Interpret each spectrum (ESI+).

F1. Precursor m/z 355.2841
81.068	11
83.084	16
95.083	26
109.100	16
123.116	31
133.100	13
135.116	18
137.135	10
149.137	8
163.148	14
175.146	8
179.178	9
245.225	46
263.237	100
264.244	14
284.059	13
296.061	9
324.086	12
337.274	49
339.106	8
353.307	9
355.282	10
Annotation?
[M+H]+ of MG 18:2, C21H38O4. Confidence 0.92. Retention time: 7.3 min.
Peak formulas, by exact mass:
  109.100: C8H13+
  123.116: C9H15+
  133.100: C10H13+
  135.116: C10H15+
  163.148: C12H19+
  179.178: C13H23+
  245.225: C18H29+
  263.237: C18H31O+ loss of C3H8O3
  337.274: C21H37O3+ loss of H2O
  355.282: C21H39O4+ precursor

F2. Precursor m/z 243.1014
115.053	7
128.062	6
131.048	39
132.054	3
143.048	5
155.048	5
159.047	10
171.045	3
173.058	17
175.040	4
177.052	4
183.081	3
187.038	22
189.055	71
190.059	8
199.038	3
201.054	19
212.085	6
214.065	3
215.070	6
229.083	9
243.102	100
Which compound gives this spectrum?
Composition C15H15O3+; not identified further. Likely class: Coumarins and derivatives. Confidence 1.00. Retention time: 7.1 min.
Peak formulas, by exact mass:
  115.053: C9H7+
  131.048: C9H7O+
  143.048: C10H7O+
  155.048: C11H7O+ loss of C4H8O2
  173.058: C11H9O2+ loss of C4H6O
  187.038: C11H7O3+ loss of C4H8
  189.055: C11H9O3+ loss of C4H6
  199.038: C12H7O3+ loss of C3H8
  201.054: C12H9O3+ loss of C3H6
  215.070: C13H11O3+ loss of C2H4
  243.102: C15H15O3+ precursor

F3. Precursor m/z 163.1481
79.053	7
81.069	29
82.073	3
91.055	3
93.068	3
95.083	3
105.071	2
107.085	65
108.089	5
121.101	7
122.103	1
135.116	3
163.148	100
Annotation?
Composition C12H19+; not identified further. Confidence 1.00. Retention time: 7.3 min.
Peak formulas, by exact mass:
  79.053: C6H7+ loss of C6H12
  81.069: C6H9+ loss of C6H10
  91.055: C7H7+ loss of C5H12
  107.085: C8H11+ loss of C4H8
  121.101: C9H13+ loss of C3H6
  135.116: C10H15+ loss of C2H4
  163.148: C12H19+ precursor

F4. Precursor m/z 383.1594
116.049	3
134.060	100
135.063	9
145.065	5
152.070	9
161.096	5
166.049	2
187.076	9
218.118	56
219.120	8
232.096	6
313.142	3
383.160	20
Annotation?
C21H23N2O5+; most likely C21H22N2O5 as [M+H]+. No structure assigned. Confidence 0.95. Retention time: 7.2 min.
Peak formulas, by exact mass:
  134.060: C8H8NO+
  145.065: C10H9O+
  152.070: C8H10NO2+
  161.096: C11H13O+
  218.118: C13H16NO2+
  232.096: C13H14NO3+
  383.160: C21H23N2O5+ precursor

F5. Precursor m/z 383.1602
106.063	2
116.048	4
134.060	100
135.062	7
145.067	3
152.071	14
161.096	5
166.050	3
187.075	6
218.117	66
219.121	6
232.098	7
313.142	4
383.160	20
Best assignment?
C21H23N2O5+; most likely C21H22N2O5 as [M+H]+. No structure assigned. Confidence 0.95. Retention time: 7.2 min.
Peak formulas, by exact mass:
  134.060: C8H8NO+
  152.071: C8H10NO2+
  161.096: C11H13O+
  187.075: C12H11O2+
  218.117: C13H16NO2+
  383.160: C21H23N2O5+ precursor

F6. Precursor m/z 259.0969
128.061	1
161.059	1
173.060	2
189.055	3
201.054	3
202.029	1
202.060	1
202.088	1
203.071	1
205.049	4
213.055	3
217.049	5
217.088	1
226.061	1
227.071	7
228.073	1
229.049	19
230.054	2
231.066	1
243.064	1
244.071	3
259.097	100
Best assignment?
C15H15O4+; most likely C15H14O4 as [M+H]+. No structure assigned. Likely class: Coumarins and derivatives. Confidence 0.91. Retention time: 7.5 min.
Peak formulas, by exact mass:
  161.059: C10H9O2+ loss of C5H6O2
  173.060: C11H9O2+ loss of C4H6O2
  189.055: C11H9O3+ loss of C4H6O
  201.054: C12H9O3+ loss of C3H6O
  205.049: C11H9O4+ loss of C4H6
  217.049: C12H9O4+ loss of C3H6
  229.049: C13H9O4+ loss of C2H6
  243.064: C14H11O4+ loss of CH4
  244.071: C14H12O4+•
  259.097: C15H15O4+ precursor
Chance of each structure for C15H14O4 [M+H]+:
  Xanthoxyletin, COc1c2c(cc3oc(=O)ccc13)OC(C)(C)C=C2 24%
  5-Methoxyseselin, COc1cc2c(c3oc(=O)ccc13)C=CC(C)(C)O2 7%
  other 69%

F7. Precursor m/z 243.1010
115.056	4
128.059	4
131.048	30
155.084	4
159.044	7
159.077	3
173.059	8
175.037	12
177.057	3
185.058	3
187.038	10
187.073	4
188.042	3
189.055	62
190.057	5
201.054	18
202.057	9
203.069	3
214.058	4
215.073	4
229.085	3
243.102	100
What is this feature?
Composition C15H15O3+; not identified further. Likely class: Coumarins and derivatives. Confidence 1.00. Retention time: 7.1 min.
Peak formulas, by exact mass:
  131.048: C9H7O+
  159.044: C10H7O2+ loss of C5H8O
  173.059: C11H9O2+ loss of C4H6O
  175.037: C10H7O3+ loss of C5H8
  187.038: C11H7O3+ loss of C4H8
  189.055: C11H9O3+ loss of C4H6
  201.054: C12H9O3+ loss of C3H6
  203.069: C12H11O3+ loss of C3H4
  229.085: C14H13O3+ loss of CH2
  243.102: C15H15O3+ precursor

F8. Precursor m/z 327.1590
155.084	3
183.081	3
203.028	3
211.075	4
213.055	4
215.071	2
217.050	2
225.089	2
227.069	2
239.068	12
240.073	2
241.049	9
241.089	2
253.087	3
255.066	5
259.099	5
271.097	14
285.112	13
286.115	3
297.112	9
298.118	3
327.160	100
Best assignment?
C20H23O4+; most likely C20H22O4 as [M+H]+. No structure assigned. Confidence 0.97. Retention time: 7.5 min.
Peak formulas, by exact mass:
  155.084: C12H11+
  183.081: C13H11O+
  211.075: C14H11O2+
  213.055: C13H9O3+
  225.089: C15H13O2+
  227.069: C14H11O3+
  241.049: C14H9O4+ loss of C6H14
  271.097: C16H15O4+ loss of C4H8
  285.112: C17H17O4+ loss of C3H6
  297.112: C18H17O4+ loss of C2H6
  327.160: C20H23O4+ precursor
Chance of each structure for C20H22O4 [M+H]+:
  Dentatin, C=CC(C)(C)c1c2c(c(OC)c3ccc(=O)oc13)C=CC(C)(C)O2 29%
  C=CC(C)(C)c1c(OC)c2c(c3ccc(=O)oc13)OC(C)(C)C=C2 17%
  other 54%

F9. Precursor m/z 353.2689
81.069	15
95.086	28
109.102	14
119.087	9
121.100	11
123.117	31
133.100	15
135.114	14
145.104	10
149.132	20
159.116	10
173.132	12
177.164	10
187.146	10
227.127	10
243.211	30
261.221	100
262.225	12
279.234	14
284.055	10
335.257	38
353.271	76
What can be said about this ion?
Lipid MG 18:3 (C21H36O4, [M+H]+), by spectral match. Double-bond position and branching are not determined. Class: monoacylglycerol. Retention time: 8.1 min.
Peak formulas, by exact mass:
  81.069: C6H9+
  95.086: C7H11+
  121.100: C9H13+
  123.117: C9H15+
  133.100: C10H13+
  149.132: C11H17+
  159.116: C12H15+
  173.132: C13H17+
  177.164: C13H21+
  227.127: C12H19O4+
  243.211: C18H27+
  261.221: C18H29O+ loss of C3H8O3
  335.257: C21H35O3+ loss of H2O
  353.271: C21H37O4+ precursor

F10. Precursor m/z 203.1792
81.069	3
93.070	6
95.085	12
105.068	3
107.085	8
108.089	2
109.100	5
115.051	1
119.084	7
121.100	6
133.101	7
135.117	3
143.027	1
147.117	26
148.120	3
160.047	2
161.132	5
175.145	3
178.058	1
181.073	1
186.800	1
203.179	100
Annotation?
Composition C15H23+; not identified further. Confidence 1.00. Retention time: 6.7 min.
Peak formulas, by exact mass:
  81.069: C6H9+
  93.070: C7H9+
  95.085: C7H11+
  107.085: C8H11+ loss of C7H12
  119.084: C9H11+ loss of C6H12
  121.100: C9H13+ loss of C6H10
  133.101: C10H13+ loss of C5H10
  135.117: C10H15+ loss of C5H8
  147.117: C11H15+ loss of C4H8
  161.132: C12H17+ loss of C3H6
  203.179: C15H23+ precursor

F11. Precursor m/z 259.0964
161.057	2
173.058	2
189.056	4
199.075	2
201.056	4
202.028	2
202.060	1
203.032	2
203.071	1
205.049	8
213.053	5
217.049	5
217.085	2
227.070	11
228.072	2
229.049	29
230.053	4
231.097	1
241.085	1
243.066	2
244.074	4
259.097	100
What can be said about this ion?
C15H15O4+; most likely C15H14O4 as [M+H]+. No structure assigned. Likely class: Coumarins and derivatives. Confidence 0.91. Retention time: 8.0 min.
Peak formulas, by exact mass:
  199.075: C13H11O2+ loss of C2H4O2
  205.049: C11H9O4+ loss of C4H6
  213.053: C13H9O3+ loss of C2H6O
  217.049: C12H9O4+ loss of C3H6
  217.085: C13H13O3+ loss of C2H2O
  227.070: C14H11O3+ loss of CH4O
  229.049: C13H9O4+ loss of C2H6
  241.085: C15H13O3+ loss of H2O
  259.097: C15H15O4+ precursor
Chance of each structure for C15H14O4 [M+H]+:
  Xanthoxyletin, COc1c2c(cc3oc(=O)ccc13)OC(C)(C)C=C2 24%
  5-Methoxyseselin, COc1cc2c(c3oc(=O)ccc13)C=CC(C)(C)O2 7%
  other 69%

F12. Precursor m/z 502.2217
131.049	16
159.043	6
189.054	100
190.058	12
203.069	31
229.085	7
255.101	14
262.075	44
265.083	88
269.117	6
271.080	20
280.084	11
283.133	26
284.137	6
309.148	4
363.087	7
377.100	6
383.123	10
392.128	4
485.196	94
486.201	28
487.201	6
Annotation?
C30H32NO6+; most likely C30H28O6 as [M+NH4]+. No structure assigned. Likely class: Coumarins and derivatives. Confidence 0.99. Retention time: 7.8 min.
Peak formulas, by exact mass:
  131.049: C9H7O+
  159.043: C10H7O2+
  189.054: C11H9O3+
  203.069: C12H11O3+
  229.085: C14H13O3+
  255.101: C16H15O3+
  269.117: C17H17O3+
  283.133: C18H19O3+
  309.148: C20H21O3+
  377.100: C22H17O6+
  485.196: C30H29O6+ loss of NH3

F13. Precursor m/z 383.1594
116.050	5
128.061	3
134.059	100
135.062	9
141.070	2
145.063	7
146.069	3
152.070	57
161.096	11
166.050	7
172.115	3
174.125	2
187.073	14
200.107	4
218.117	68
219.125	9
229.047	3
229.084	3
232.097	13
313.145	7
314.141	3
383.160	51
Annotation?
C21H23N2O5+; most likely C21H22N2O5 as [M+H]+. No structure assigned. Confidence 0.93. Retention time: 7.1 min.
Peak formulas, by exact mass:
  116.050: C8H6N+
  134.059: C8H8NO+
  152.070: C8H10NO2+
  161.096: C11H13O+
  200.107: C13H14NO+
  218.117: C13H16NO2+
  232.097: C13H14NO3+
  383.160: C21H23N2O5+ precursor

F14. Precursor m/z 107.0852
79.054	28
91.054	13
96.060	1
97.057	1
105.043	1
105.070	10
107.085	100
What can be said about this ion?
Composition C8H11+; not identified further. Confidence 1.00. Retention time: 7.9 min.
Peak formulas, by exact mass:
  79.054: C6H7+ loss of C2H4
  91.054: C7H7+ loss of CH4
  107.085: C8H11+ precursor

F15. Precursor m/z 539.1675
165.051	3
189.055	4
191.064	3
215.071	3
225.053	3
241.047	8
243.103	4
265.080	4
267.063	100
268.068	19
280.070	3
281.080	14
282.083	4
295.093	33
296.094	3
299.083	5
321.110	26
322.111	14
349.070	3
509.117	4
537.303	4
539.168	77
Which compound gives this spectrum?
C30H28NaO8+; most likely C30H28O8 as [M+Na]+. No structure assigned. Confidence 0.94. Retention time: 7.2 min.
Peak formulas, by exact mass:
  241.047: C12H10NaO4+
  267.063: C14H12NaO4+
  281.080: C17H13O4+
  295.093: C16H16NaO4+
  509.117: C28H22NaO8+ loss of C2H6
  539.168: C30H28NaO8+ precursor

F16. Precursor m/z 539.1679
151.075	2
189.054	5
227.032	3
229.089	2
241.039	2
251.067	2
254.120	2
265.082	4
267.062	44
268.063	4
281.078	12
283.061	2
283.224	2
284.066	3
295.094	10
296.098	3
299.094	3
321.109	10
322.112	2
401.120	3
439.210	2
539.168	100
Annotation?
C30H28NaO8+; most likely C30H28O8 as [M+Na]+. No structure assigned. Confidence 0.92. Retention time: 7.4 min.
Peak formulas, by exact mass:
  151.075: C9H11O2+
  189.054: C11H9O3+
  227.032: C13H7O4+
  251.067: C14H12NaO3+
  265.082: C15H14NaO3+
  267.062: C14H12NaO4+
  281.078: C15H14NaO4+
  321.109: C18H18NaO4+
  539.168: C30H28NaO8+ precursor

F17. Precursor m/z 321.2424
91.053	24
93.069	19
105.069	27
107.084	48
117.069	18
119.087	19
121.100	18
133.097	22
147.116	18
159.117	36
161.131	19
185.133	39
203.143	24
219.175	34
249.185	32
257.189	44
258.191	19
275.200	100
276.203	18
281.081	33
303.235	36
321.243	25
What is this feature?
Composition C20H33O3+; not identified further. Confidence 1.00. Retention time: 7.3 min.
Peak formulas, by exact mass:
  91.053: C7H7+
  93.069: C7H9+
  105.069: C8H9+
  107.084: C8H11+
  117.069: C9H9+
  121.100: C9H13+
  147.116: C11H15+
  159.117: C12H15+
  161.131: C12H17+
  203.143: C14H19O+
  249.185: C16H25O2+ loss of C4H8O
  257.189: C18H25O+ loss of C2H8O2
  275.200: C18H27O2+ loss of C2H6O
  321.243: C20H33O3+ precursor

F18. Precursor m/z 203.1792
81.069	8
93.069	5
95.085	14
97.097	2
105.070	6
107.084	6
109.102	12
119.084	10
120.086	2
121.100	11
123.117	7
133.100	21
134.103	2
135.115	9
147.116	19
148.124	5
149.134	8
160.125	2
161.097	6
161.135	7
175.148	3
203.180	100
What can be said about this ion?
Composition C15H23+; not identified further. Possibly formed in the source. Confidence 1.00. Retention time: 7.4 min.
Peak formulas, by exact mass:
  81.069: C6H9+
  93.069: C7H9+
  95.085: C7H11+
  105.070: C8H9+ loss of C7H14
  107.084: C8H11+ loss of C7H12
  119.084: C9H11+ loss of C6H12
  121.100: C9H13+ loss of C6H10
  123.117: C9H15+ loss of C6H8
  133.100: C10H13+ loss of C5H10
  135.115: C10H15+ loss of C5H8
  147.116: C11H15+ loss of C4H8
  148.124: C11H16+•
  175.148: C13H19+ loss of C2H4
  203.180: C15H23+ precursor

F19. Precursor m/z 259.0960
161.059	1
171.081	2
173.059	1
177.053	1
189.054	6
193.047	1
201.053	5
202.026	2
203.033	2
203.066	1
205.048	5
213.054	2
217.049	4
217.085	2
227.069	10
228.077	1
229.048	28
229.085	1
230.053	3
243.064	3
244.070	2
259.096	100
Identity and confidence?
Composition C15H15O4+; not identified further. Likely class: Coumarins and derivatives. Confidence 1.00. Retention time: 6.9 min.
Peak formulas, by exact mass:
  161.059: C10H9O2+ loss of C5H6O2
  177.053: C10H9O3+ loss of C5H6O
  189.054: C11H9O3+ loss of C4H6O
  201.053: C12H9O3+ loss of C3H6O
  203.033: C11H7O4+ loss of C4H8
  205.048: C11H9O4+ loss of C4H6
  213.054: C13H9O3+ loss of C2H6O
  217.049: C12H9O4+ loss of C3H6
  217.085: C13H13O3+ loss of C2H2O
  227.069: C14H11O3+ loss of CH4O
  229.048: C13H9O4+ loss of C2H6
  229.085: C14H13O3+ loss of CH2O
  243.064: C14H11O4+ loss of CH4
  259.096: C15H15O4+ precursor

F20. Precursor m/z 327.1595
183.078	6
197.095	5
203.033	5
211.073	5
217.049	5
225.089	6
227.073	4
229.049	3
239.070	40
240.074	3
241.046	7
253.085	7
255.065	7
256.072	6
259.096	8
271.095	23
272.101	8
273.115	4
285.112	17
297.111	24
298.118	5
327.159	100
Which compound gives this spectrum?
C20H23O4+; most likely C20H22O4 as [M+H]+. No structure assigned. Confidence 0.97. Retention time: 7.5 min.
Peak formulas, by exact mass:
  197.095: C14H13O+
  203.033: C11H7O4+
  217.049: C12H9O4+
  225.089: C15H13O2+
  229.049: C13H9O4+ loss of C7H14
  239.070: C15H11O3+ loss of C5H12O
  253.085: C16H13O3+ loss of C4H10O
  255.065: C15H11O4+ loss of C5H12
  256.072: C15H12O4+•
  259.096: C15H15O4+ loss of C5H8
  271.095: C16H15O4+ loss of C4H8
  285.112: C17H17O4+ loss of C3H6
  297.111: C18H17O4+ loss of C2H6
  298.118: C18H18O4+•
  327.159: C20H23O4+ precursor
Chance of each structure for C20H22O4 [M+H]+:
  Dentatin, C=CC(C)(C)c1c2c(c(OC)c3ccc(=O)oc13)C=CC(C)(C)O2 29%
  C=CC(C)(C)c1c(OC)c2c(c3ccc(=O)oc13)OC(C)(C)C=C2 17%
  other 54%

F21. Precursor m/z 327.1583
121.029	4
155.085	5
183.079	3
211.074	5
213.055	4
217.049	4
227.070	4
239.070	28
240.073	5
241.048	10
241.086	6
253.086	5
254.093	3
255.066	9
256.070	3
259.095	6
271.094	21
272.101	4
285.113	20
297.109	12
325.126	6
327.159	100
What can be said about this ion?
C20H23O4+; most likely C20H22O4 as [M+H]+. No structure assigned. Confidence 0.97. Retention time: 6.9 min.
Peak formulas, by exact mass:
  121.029: C7H5O2+
  155.085: C12H11+
  211.074: C14H11O2+
  217.049: C12H9O4+
  227.070: C14H11O3+
  239.070: C15H11O3+ loss of C5H12O
  241.048: C14H9O4+ loss of C6H14
  241.086: C15H13O3+ loss of C5H10O
  253.086: C16H13O3+ loss of C4H10O
  254.093: C16H14O3+•
  259.095: C15H15O4+ loss of C5H8
  271.094: C16H15O4+ loss of C4H8
  327.159: C20H23O4+ precursor
Chance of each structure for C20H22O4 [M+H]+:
  Dentatin, C=CC(C)(C)c1c2c(c(OC)c3ccc(=O)oc13)C=CC(C)(C)O2 29%
  C=CC(C)(C)c1c(OC)c2c(c3ccc(=O)oc13)OC(C)(C)C=C2 17%
  other 54%

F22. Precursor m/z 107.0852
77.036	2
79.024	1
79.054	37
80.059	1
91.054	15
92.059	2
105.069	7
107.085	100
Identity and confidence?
Composition C8H11+; not identified further. Confidence 1.00. Retention time: 7.9 min.
Peak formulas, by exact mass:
  79.054: C6H7+ loss of C2H4
  91.054: C7H7+ loss of CH4
  107.085: C8H11+ precursor

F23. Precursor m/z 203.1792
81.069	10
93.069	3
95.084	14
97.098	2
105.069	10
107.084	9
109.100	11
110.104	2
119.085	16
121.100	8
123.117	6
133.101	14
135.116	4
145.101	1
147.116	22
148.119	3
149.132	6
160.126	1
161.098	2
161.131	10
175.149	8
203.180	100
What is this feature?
Composition C15H23+; not identified further. Confidence 1.00. Retention time: 7.4 min.
Peak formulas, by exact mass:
  81.069: C6H9+
  93.069: C7H9+
  95.084: C7H11+
  105.069: C8H9+ loss of C7H14
  107.084: C8H11+ loss of C7H12
  109.100: C8H13+ loss of C7H10
  119.085: C9H11+ loss of C6H12
  121.100: C9H13+ loss of C6H10
  123.117: C9H15+ loss of C6H8
  133.101: C10H13+ loss of C5H10
  135.116: C10H15+ loss of C5H8
  145.101: C11H13+ loss of C4H10
  147.116: C11H15+ loss of C4H8
  149.132: C11H17+ loss of C4H6
  161.131: C12H17+ loss of C3H6
  203.180: C15H23+ precursor

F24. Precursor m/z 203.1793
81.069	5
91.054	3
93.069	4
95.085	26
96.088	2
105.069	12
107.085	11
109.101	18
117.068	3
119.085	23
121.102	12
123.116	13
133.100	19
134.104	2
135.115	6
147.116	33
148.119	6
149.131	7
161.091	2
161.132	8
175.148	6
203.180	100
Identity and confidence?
Composition C15H23+; not identified further. Confidence 1.00. Retention time: 7.3 min.
Peak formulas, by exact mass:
  81.069: C6H9+
  91.054: C7H7+
  93.069: C7H9+
  95.085: C7H11+
  105.069: C8H9+ loss of C7H14
  107.085: C8H11+ loss of C7H12
  109.101: C8H13+ loss of C7H10
  117.068: C9H9+ loss of C6H14
  119.085: C9H11+ loss of C6H12
  123.116: C9H15+ loss of C6H8
  133.100: C10H13+ loss of C5H10
  147.116: C11H15+ loss of C4H8
  161.132: C12H17+ loss of C3H6
  175.148: C13H19+ loss of C2H4
  203.180: C15H23+ precursor

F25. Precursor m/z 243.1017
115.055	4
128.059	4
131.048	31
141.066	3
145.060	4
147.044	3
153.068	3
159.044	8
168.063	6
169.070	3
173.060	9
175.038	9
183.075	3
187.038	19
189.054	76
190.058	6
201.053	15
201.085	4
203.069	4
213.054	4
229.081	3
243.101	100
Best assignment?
Composition C15H15O3+; not identified further. Likely class: Coumarins and derivatives. Confidence 1.00. Retention time: 7.1 min.
Peak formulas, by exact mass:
  115.055: C9H7+
  159.044: C10H7O2+ loss of C5H8O
  173.060: C11H9O2+ loss of C4H6O
  175.038: C10H7O3+ loss of C5H8
  187.038: C11H7O3+ loss of C4H8
  189.054: C11H9O3+ loss of C4H6
  201.053: C12H9O3+ loss of C3H6
  203.069: C12H11O3+ loss of C3H4
  213.054: C13H9O3+ loss of C2H6
  243.101: C15H15O3+ precursor

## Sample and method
Sample origin: Citrus sinensis
MS platform: maXis 4G
Preparation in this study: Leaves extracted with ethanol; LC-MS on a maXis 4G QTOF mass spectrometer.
Method: maXis 4G LC-MS
Material: leaf
Extract: ethanol
Title: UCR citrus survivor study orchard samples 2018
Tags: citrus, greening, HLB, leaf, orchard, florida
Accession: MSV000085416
